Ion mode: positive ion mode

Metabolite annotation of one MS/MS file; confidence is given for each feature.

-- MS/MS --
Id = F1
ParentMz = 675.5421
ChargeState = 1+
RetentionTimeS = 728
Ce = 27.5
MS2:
(60.0809; 2)
(86.0962; 10) <C5H12N+>
(104.1068; 1)
(124.9996; 4)
(184.0730; 100)
(185.0766; 3)
SM 32:1;O2, C37H75N2O6P, [M+H]+; sphingomyelin by its class-specific fragments.

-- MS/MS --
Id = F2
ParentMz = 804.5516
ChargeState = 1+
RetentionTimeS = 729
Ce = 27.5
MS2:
(60.0809; 3)
(86.0962; 16) <C5H12N+>
(124.9996; 7) <C2H6O4P+>
(184.0730; 100)
(185.0768; 2)
phosphatidylcholine; PC 38:7; C46H78NO8P; [M+H]+. Only the total of carbons and double bonds is known.

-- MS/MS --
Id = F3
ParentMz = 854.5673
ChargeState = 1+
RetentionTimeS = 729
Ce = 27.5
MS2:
(60.0809; 3)
(71.0728; 1)
(86.0962; 19) <C5H12N+>
(124.9995; 8) <C2H6O4P+>
(184.0730; 100)
(185.0761; 1)
[M+H]+ of PC 42:10, C50H80NO8P (rule-based lipid annotation).

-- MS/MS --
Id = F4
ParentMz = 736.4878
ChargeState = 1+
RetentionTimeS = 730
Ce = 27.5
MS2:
(57.0701; 51) <C4H9+>
(67.0543; 36) <C5H7+>
(71.0855; 47) <C5H11+>
(79.0539; 22) <C6H7+>
(81.0697; 49) <C6H9+>
(83.0852; 25) <C6H11+>
(85.1010; 25) <C6H13+>
(91.0539; 29) <C7H7+>
(95.0853; 65) <C7H11+>
(109.1010; 26) <C8H13+>
(184.0731; 62)
(551.5013; 100) <C35H67O4+ (loss of C6H4NO4P)>
(595.4684; 48)
Precursor ion composition C41H71NO8P+; no structure assigned.

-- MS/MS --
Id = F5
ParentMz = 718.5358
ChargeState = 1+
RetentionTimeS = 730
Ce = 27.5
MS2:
(57.0701; 15) <C4H9+>
(67.0542; 18) <C5H7+>
(69.0699; 10) <C5H9+>
(71.0854; 13) <C5H11+>
(81.0697; 26) <C6H9+>
(83.0853; 10) <C6H11+>
(85.1009; 8) <C6H13+>
(86.0963; 14) <C5H12N+>
(93.0697; 9) <C7H9+>
(95.0854; 29) <C7H11+>
(97.1008; 7) <C7H13+>
(109.1011; 13) <C8H13+>
(123.1165; 8) <C9H15+>
(183.0415; 11) <C5H12O5P+>
(184.0731; 100)
(575.5018; 73) <C37H67O4+ (loss of C2H10NO4P)>
(576.5068; 15)
[M+H]+ of PC 31:1, C39H76NO8P (rule-based lipid annotation). Sum composition; the individual chains are not resolved.

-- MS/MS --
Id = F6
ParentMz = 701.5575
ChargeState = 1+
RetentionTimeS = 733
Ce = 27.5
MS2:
(60.0809; 3)
(86.0962; 11) <C5H12N+>
(104.1067; 1)
(124.9996; 4) <C2H6O4P+>
(184.0730; 100)
(185.0766; 3)
SM 34:2;O2, C39H77N2O6P, [M+H]+; sphingomyelin by its class-specific fragments.

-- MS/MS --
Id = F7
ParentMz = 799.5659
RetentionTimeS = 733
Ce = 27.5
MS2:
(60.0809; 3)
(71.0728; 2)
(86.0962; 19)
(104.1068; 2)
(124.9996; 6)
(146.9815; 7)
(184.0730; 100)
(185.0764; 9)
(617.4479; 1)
No confident match or formula.

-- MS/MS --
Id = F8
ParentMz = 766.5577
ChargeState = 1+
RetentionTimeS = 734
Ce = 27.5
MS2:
(55.0544; 8) <C4H7+>
(57.0701; 18) <C4H9+>
(67.0543; 16) <C5H7+>
(69.0698; 17) <C5H9+>
(71.0855; 15) <C5H11+>
(81.0698; 30) <C6H9+>
(83.0853; 20) <C6H11+>
(85.1010; 13) <C6H13+>
(93.0697; 5) <C7H9+>
(95.0854; 33) <C7H11+>
(97.1010; 12) <C7H13+>
(109.1010; 21) <C8H13+>
(121.1008; 7) <C9H13+>
(184.0731; 27)
(313.2733; 7) <C19H37O3+>
(339.2884; 10) <C21H39O3+>
(577.5176; 100) <C37H69O4+ (loss of C3H12NO6P)>
(578.5209; 19)
phosphatidylglycerol (or its isomer BMP); PG 34:1; C40H77O10P; [M+NH4]+.
